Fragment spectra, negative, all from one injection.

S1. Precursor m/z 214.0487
MAIN PEAKS, > 10 % | 78.9591 [O3P- (loss of C5H13NO3)], 140.0118 [C2H7NO4P- (loss of C3H6O2)], 152.9959 [C3H6O5P- (loss of C2H7NO)], 214.0488 [C5H13NO6P- precursor]
Composition C5H13NO6P-; not identified further. Likely class: Glycerophospholipids. Estimated probability 1.00. RT 10.4 min. Energy setting: 37.

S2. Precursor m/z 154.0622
OTHER PEAKS, ≤ 10 % | 67.0298, 72.0091 [C2H2NO2- (loss of C4H6N2)], 80.0381, 81.0458 [C4H5N2- from *Cc1c[nH]cn1], 109.9181, 136.0517 [C6H6N3O- (loss of H2O)], 144.8861
MAIN PEAKS, > 10 % | 93.0457 [C5H5N2- (loss of CH3NO2)], 110.0723 [C5H8N3- (loss of CO2)], 137.0359 [C6H5N2O2- (loss of NH3)], 154.0622 [C6H8N3O2- precursor]
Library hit: histidine; C6H9N3O2; [M-H]-; NC(Cc1c[nH]cn1)C(=O)O. (Organic acids and derivatives > Carboxylic acids and derivatives). RT 10.5 min. Energy setting: 37.

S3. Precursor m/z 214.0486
MAIN PEAKS, > 10 % | 78.9590 [O3P- (loss of C5H13NO3)], 140.0119 [C2H7NO4P- (loss of C3H6O2)], 152.9959 [C3H6O5P- (loss of C2H7NO)], 214.0488 [C5H13NO6P- precursor]
Composition C5H13NO6P-; not identified further. Likely class: Glycerophospholipids. Estimated probability 1.00. RT 10.8 min. Energy setting: 37.

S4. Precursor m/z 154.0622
OTHER PEAKS, ≤ 10 % | 58.0082, 67.0302 [C3H3N2- (loss of C3H5NO2)], 81.0458 [C4H5N2- from *Cc1c[nH]cn1], 108.0570 [C5H6N3- (loss of CH2O2)], 110.0728 [C5H8N3- (loss of CO2)]
MAIN PEAKS, > 10 % | 72.0091 [C2H2NO2- (loss of C4H6N2)], 93.0459 [C5H5N2- (loss of CH3NO2)], 137.0354 [C6H5N2O2- (loss of NH3)], 154.0624 [C6H8N3O2- precursor]
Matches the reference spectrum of histidine. Formula C6H9N3O2, ion [M-H]-, structure C(N)(Cc1c[nH]cn1)C(=O)O. Belongs to Carboxylic acids and derivatives. RT 10.9 min. Energy setting: 37.

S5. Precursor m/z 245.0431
OTHER PEAKS, ≤ 10 % | 65.8882
MAIN PEAKS, > 10 % | 78.9589 [O3P- (loss of C6H14O5)], 152.9959 [C3H6O5P- (loss of C3H8O3)], 171.0065 [C3H8O6P- (loss of C3H6O2)], 245.0429 [C6H14O8P- precursor]
Composition C6H14O8P-; not identified further. Estimated probability 1.00. RT 10.9 min. Energy setting: 37.

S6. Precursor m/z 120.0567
OTHER PEAKS, ≤ 10 % | 65.0147 [C3HN2- (loss of C3H5N)], 98.8637, 105.0333 [C5H3N3-•]
MAIN PEAKS, > 10 % | 120.0568 [C6H6N3- precursor]
Ion C6H6N3-, likely [M-H]- of C6H7N3; structure open. Estimated probability 0.93. RT 11.0 min. Energy setting: 37.
Possible structures for C6H7N3 [M-H]- (probability): 2-(dimethylaminomethylidene)propanedinitrile, CN(C)C=C(C#N)C#N, p=0.07; 4-ethyl-1H-pyrazole-5-carbonitrile, CCc1cn[nH]c1C#N, p=0.04; 5-ethyl-1H-imidazole-4-carbonitrile, CCc1[nH]cnc1C#N, p=0.04; other, p=0.85

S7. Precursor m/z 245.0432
OTHER PEAKS, ≤ 10 % | 96.9702 [H2O4P- (loss of C6H12O4)]
MAIN PEAKS, > 10 % | 78.9591 [O3P- (loss of C6H14O5)], 152.9960 [C3H6O5P- (loss of C3H8O3)], 171.0069 [C3H8O6P- (loss of C3H6O2)], 245.0434 [C6H14O8P- precursor]
Composition C6H14O8P-; not identified further. Estimated probability 1.00. RT 11.3 min. Energy setting: 37.

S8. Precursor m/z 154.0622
OTHER PEAKS, ≤ 10 % | 102.9852, 120.9468
MAIN PEAKS, > 10 % | 93.0458 [C5H5N2- (loss of CH3NO2)], 137.0357 [C6H5N2O2- (loss of NH3)], 154.0623 [C6H8N3O2- precursor]
Composition C6H8N3O2-; not identified further. Likely class: Carboxylic acids and derivatives. Estimated probability 1.00. RT 11.3 min. Energy setting: 37.

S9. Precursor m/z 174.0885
OTHER PEAKS, ≤ 10 % | 75.0088 [C2H3O3- (loss of C4H9N3)], 116.0717
MAIN PEAKS, > 10 % | 102.0561 [C4H8NO2- (loss of C2H4N2O)], 131.0827 [C5H11N2O2- (loss of HNCO)]
Ion C6H12N3O3-, likely [M-H]- of C6H13N3O3; structure open. Estimated probability 0.99. RT 11.5 min. Energy setting: 37.
Possible structures for C6H13N3O3 [M-H]- (probability): Citrulline, NC(=O)NCCCC(N)C(=O)O, p=0.34; other, p=0.66

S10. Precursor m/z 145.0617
MAIN PEAKS, > 10 % | 50.0296, 59.0136 [C2H3O2- (loss of C3H6N2O)], 68.9046, 84.0457 [C4H6NO- (loss of CH3NO2)], 109.0410 [C5H5N2O- (loss of 2 H2O)], 127.0512 [C5H7N2O2- (loss of H2O)], 145.0621 [C5H9N2O3- precursor]
Ion C5H9N2O3-, likely [M-H]- of C5H10N2O3; structure open. Estimated probability 0.82. RT 12.4 min. Energy setting: 37.

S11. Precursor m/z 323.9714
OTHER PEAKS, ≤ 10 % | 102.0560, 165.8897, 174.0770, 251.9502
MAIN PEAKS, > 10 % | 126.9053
No annotation. RT 13.2 min. Energy setting: 37.

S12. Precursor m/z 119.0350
OTHER PEAKS, ≤ 10 % | 58.9125, 92.9390
MAIN PEAKS, > 10 % | 72.9932 [C2HO3- (loss of C2H6O)], 75.0088 [C2H3O3- (loss of C2H4O)], 119.0360 [C4H7O4- precursor]
Ion C4H7O4-, likely [M-H]- of C4H8O4; structure open. Estimated probability 0.92. RT 13.9 min. Energy setting: 37.
Possible structures for C4H8O4 [M-H]- (probability): 4-Deoxythreonic acid, CC(O)C(O)C(=O)O, p=0.37; 2,4-dihydroxybutanoic acid, O=C(O)C(O)CCO, p=0.06; 2-ethylperoxyacetic acid, CCOOCC(=O)O (in silico), p=0.03; other, p=0.54

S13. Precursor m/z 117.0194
OTHER PEAKS, ≤ 10 % | 51.9871, 99.0093 [C4H3O3- (loss of H2O)], 99.0683
MAIN PEAKS, > 10 % | 73.0294 [C3H5O2- (loss of CO2)], 90.0098, 117.0209
Ion C4H5O4-, likely [M-H]- of C4H6O4; structure open. Estimated probability 0.99. RT 15.8 min. Energy setting: 37.
Possible structures for C4H6O4 [M-H]- (probability): Succinic acid, O=C(O)CCC(=O)O, p=0.30; Methylmalonic acid, CC(C(=O)O)C(=O)O, p=0.04; other, p=0.66

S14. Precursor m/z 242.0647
OTHER PEAKS, ≤ 10 % | 59.9434, 59.9851, 130.0873 [C6H12NO2- (loss of C2HNaO4)], 149.0095, 159.8771, 179.2023, 184.0601 [C6H11NNaO4- (loss of C2H2O2)]
MAIN PEAKS, > 10 % | 102.0561 [C4H8NO2- (loss of C4H5NaO4)], 170.0437 [C5H9NNaO4- (loss of C3H4O2)], 174.0775 [C7H12NO4- (loss of CHNaO2)]
Ion C8H13NNaO6-, likely [M-H+HCOONa]- of C7H13NO4; structure open. Likely class: Carboxylic acids and derivatives. Another ion of the same compound would help confirm this. Estimated probability 0.92. RT 15.9 min. Energy setting: 37.

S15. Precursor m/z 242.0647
OTHER PEAKS, ≤ 10 % | 73.0414, 75.0086 [C2H3O3- (loss of C6H10NNaO3)], 89.0015 [C4H2NaO- (loss of C4H11NO5)]
MAIN PEAKS, > 10 % | 102.0560 [C4H8NO2- (loss of C4H5NaO4)], 170.0438 [C5H9NNaO4- (loss of C3H4O2)], 174.0772 [C7H12NO4- (loss of CHNaO2)]
Ion C8H13NNaO6-, likely [M-H+HCOONa]- of C7H13NO4; structure open. Likely class: Carboxylic acids and derivatives. Another ion of the same compound would help confirm this. Estimated probability 0.92. RT 16.3 min. Energy setting: 37.

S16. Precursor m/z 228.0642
OTHER PEAKS, ≤ 10 % | 96.9695 [H2O4P- (loss of C6H13NO2)], 122.9855 [C2H4O4P- (loss of C4H11NO2)]
MAIN PEAKS, > 10 % | 78.9590 [O3P- (loss of C6H15NO3)], 168.0431 [C4H11NO4P- (loss of C2H4O2)]
Composition C6H15NO6P-; not identified further. Estimated probability 1.00. RT 16.6 min. Energy setting: 37.

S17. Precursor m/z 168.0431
OTHER PEAKS, ≤ 10 % | 71.0641, 100.0406, 168.0434 [C4H11NO4P- precursor]
MAIN PEAKS, > 10 % | 78.9591 [O3P- (loss of C4H11NO)]
Composition C4H11NO4P-; not identified further. Estimated probability 1.00. RT 17.1 min. Energy setting: 37.

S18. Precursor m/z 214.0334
OTHER PEAKS, ≤ 10 % | 75.0505, 100.0403 [C4H6NO2- (loss of C2H3NaO4)], 167.0457, 187.8998, 189.7726, 202.9342, 204.1361
MAIN PEAKS, > 10 % | 102.0563 [C4H8NO2- (loss of C2HNaO4)], 128.0354 [C5H6NO3- (loss of CH3NaO3)], 146.0461 [C5H8NO4- (loss of CHNaO2)], 168.0283 [C5H7NNaO4- (loss of CH2O2)]
Composition C6H9NNaO6-; not identified further. Another ion of the same compound would help confirm this. Estimated probability 0.92. RT 17.2 min. Energy setting: 37.

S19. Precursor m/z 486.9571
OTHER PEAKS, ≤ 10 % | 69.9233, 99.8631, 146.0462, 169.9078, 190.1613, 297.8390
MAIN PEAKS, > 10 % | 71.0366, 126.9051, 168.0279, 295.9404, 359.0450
No annotation. RT 17.4 min. Energy setting: 37.

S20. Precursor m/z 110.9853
OTHER PEAKS, ≤ 10 % | 64.0189
MAIN PEAKS, > 10 % | 78.9590 [O3P- (loss of CH4O)]
Ion CH4O4P-, likely [M-H]- of CH5O4P; structure open. Estimated probability 0.93. RT 17.5 min. Energy setting: 37.
Possible structures for CH5O4P [M-H]- (probability): Methyl dihydrogen phosphate, COP(=O)(O)O, p=0.29; (Hydroxymethyl)phosphonic acid, O=P(O)(O)CO, p=0.08; other, p=0.63

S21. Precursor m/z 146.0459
MAIN PEAKS, > 10 % | 102.0561 [C4H8NO2- (loss of CO2)], 128.0355 [C5H6NO3- (loss of H2O)], 146.0460 [C5H8NO4- precursor]
C5H9NO4, seen as [M-H]-; assigned to glutamic acid, NC(CCC(=O)O)C(=O)O. Likely class: Carboxylic acids and derivatives. Estimated probability 0.96. RT 17.5 min. Energy setting: 37.
Possible structures for C5H9NO4 [M-H]- (probability): glutamic acid, NC(CCC(=O)O)C(=O)O, p=0.96; other, p=0.04

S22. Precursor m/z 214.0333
OTHER PEAKS, ≤ 10 % | 100.0407
MAIN PEAKS, > 10 % | 102.0560 [C4H8NO2- (loss of C2HNaO4)], 128.0352 [C5H6NO3- (loss of CH3NaO3)], 146.0460 [C5H8NO4- (loss of CHNaO2)], 168.0278 [C5H7NNaO4- (loss of CH2O2)]
Composition C6H9NNaO6-; not identified further. Another ion of the same compound would help confirm this. Estimated probability 0.97. RT 17.6 min. Energy setting: 37.

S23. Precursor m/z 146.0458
OTHER PEAKS, ≤ 10 % | 65.0373, 77.0850
MAIN PEAKS, > 10 % | 102.0559 [C4H8NO2- (loss of CO2)], 128.0353 [C5H6NO3- (loss of H2O)], 146.0462 [C5H8NO4- precursor]
Ion C5H8NO4-, likely [M-H]- of C5H9NO4; structure open. Estimated probability 0.98. RT 17.9 min. Energy setting: 37.
Possible structures for C5H9NO4 [M-H]- (probability): glutamic acid, NC(CCC(=O)O)C(=O)O, p=0.17; threo-beta-Methylaspartic acid, CC(C(=O)O)C(N)C(=O)O, p=0.06; 3-Aminopentanedioic acid, NC(CC(=O)O)CC(=O)O, p=0.03; other, p=0.74

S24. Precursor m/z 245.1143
OTHER PEAKS, ≤ 10 % | 75.0294, 133.9805, 227.1050
MAIN PEAKS, > 10 % | 116.0717 [C5H10NO2- (loss of C5H7NO3)], 128.0356 [C5H6NO3- (loss of C5H11NO2)], 245.1150 [C10H17N2O5- precursor]
Composition C10H17N2O5-; not identified further. Likely class: Carboxylic acids and derivatives. Estimated probability 1.00. RT 17.9 min. Energy setting: 37.

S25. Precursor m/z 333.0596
OTHER PEAKS, ≤ 10 % | 96.9695 [H2O4P-], 126.9401, 165.0826
MAIN PEAKS, > 10 % | 78.9591 [O3P-], 152.9965 [C3H6O5P- (loss of C6H12O6)], 241.0125 [C6H10O8P- (loss of C3H8O3)], 333.0598 [C9H18O11P- precursor]
Ion C9H18O11P-, likely [M-H]- of C9H19O11P; structure open. Estimated probability 0.99. RT 20.2 min. Energy setting: 37.
Possible structures for C9H19O11P [M-H]- (probability): Glycerylphosphoinositol, O=P(O)(OCC(O)CO)OC1C(O)C(O)C(O)C(O)C1O, p=0.38; O=P(O)(OCC(O)CO)OC1OC(CO)C(O)C(O)C1O, p=0.05; O=P(O)(OC(CO)CO)OC1C(O)C(O)C(O)C(O)C1O (in silico), p=0.03; other, p=0.54

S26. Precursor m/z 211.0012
OTHER PEAKS, ≤ 10 % | 63.9242, 168.8557, 184.1906, 192.9903 [C5H6O6P- (loss of H2O)]
MAIN PEAKS, > 10 % | 75.0087 [C2H3O3- (loss of C3H5O4P)], 78.9592 [O3P- (loss of C5H8O4)], 96.9697 [H2O4P- (loss of C5H6O3)], 126.9049, 138.9803 [C2H4O5P- (loss of C3H4O2)], 211.0017 [C5H8O7P- precursor]
Ion C5H8O7P-, likely [M-H]- of C5H9O7P; structure open. Estimated probability 0.94. RT 20.5 min. Energy setting: 37.

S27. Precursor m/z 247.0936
MAIN PEAKS, > 10 % | 74.0246 [C2H4NO2- (loss of C7H11NO4)], 118.0511 [C4H8NO3- (loss of C5H7NO3)], 126.9049, 128.0355 [C5H6NO3- (loss of C4H9NO3)], 141.0673 [C6H9N2O2- (loss of C3H6O4)], 144.9343, 185.0575 [C7H9N2O4- (loss of C2H6O2)], 185.0929 [C8H13N2O3- (loss of CH2O3)], 218.8298
Ion C9H15N2O6-, likely [M-H]- of C9H16N2O6; structure open. Likely class: Carboxylic acids and derivatives. Estimated probability 0.99. RT 20.7 min. Energy setting: 37.
Possible structures for C9H16N2O6 [M-H]- (probability): gamma-glutamylthreonine, CC(O)C(NC(=O)CCC(N)C(=O)O)C(=O)O, p=0.50; other, p=0.50

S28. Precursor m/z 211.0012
OTHER PEAKS, ≤ 10 % | 104.9271, 116.8718, 173.8700
MAIN PEAKS, > 10 % | 75.0085 [C2H3O3- (loss of C3H5O4P)], 78.9591 [O3P- (loss of C5H8O4)], 96.9693 [H2O4P- (loss of C5H6O3)], 126.9051, 138.9804 [C2H4O5P- (loss of C3H4O2)], 211.0010 [C5H8O7P- precursor]
Ion C5H8O7P-, likely [M-H]- of C5H9O7P; structure open. Estimated probability 0.94. RT 20.9 min. Energy setting: 37.

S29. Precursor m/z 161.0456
MAIN PEAKS, > 10 % | 57.0344 [C3H5O- (loss of C3H4O4)], 59.0137 [C2H3O2- (loss of C4H6O3)], 61.0002, 73.0299 [C3H5O2- (loss of C3H4O3)], 98.1189, 99.0452 [C5H7O2- (loss of CH2O3)], 101.0242 [C4H5O3- (loss of C2H4O2)], 161.0464 [C6H9O5- precursor]
Composition C6H9O5-; not identified further. Likely class: Fatty Acyls. Estimated probability 1.00. RT 21.3 min. Energy setting: 37.

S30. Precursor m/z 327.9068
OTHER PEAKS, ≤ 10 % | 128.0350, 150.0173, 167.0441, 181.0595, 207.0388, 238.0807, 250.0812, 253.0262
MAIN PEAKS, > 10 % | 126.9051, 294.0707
Unknown. RT 21.5 min. Energy setting: 37.

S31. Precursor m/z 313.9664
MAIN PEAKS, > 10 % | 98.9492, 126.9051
Unknown. RT 22.4 min. Energy setting: 37.

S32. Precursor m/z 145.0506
OTHER PEAKS, ≤ 10 % | 72.0353, 81.0346
MAIN PEAKS, > 10 % | 83.0503 [C5H7O- (loss of CH2O3)], 101.0608 [C5H9O2- (loss of CO2)], 145.0508 [C6H9O4- precursor]
Composition C6H9O4-; not identified further. Likely class: Fatty Acyls. Estimated probability 1.00. RT 23.2 min. Energy setting: 37.

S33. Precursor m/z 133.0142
MAIN PEAKS, > 10 % | 71.0138 [C3H3O2- (loss of CH2O3)], 76.9457, 115.0039 [C4H3O4- (loss of H2O)], 127.0127
Composition C4H5O5-; not identified further. Estimated probability 1.00. RT 23.4 min. Energy setting: 37.

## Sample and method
Species: Mus musculus
MS platform: Thermo Q Exactive Plus Orbitrap
Treatment: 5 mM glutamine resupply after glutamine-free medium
Material: primary hepatocytes
Time: 60 min after glutamine
Genotype: GLS2 knockout
Sample metadata: chromatography: Other; HILICpak VT50 2D column (150 mm x 2.0 mm, 5 µm particle size, Shodex, Japan)
Study: GLS2KO vs WT mouse hepatocytes
Repository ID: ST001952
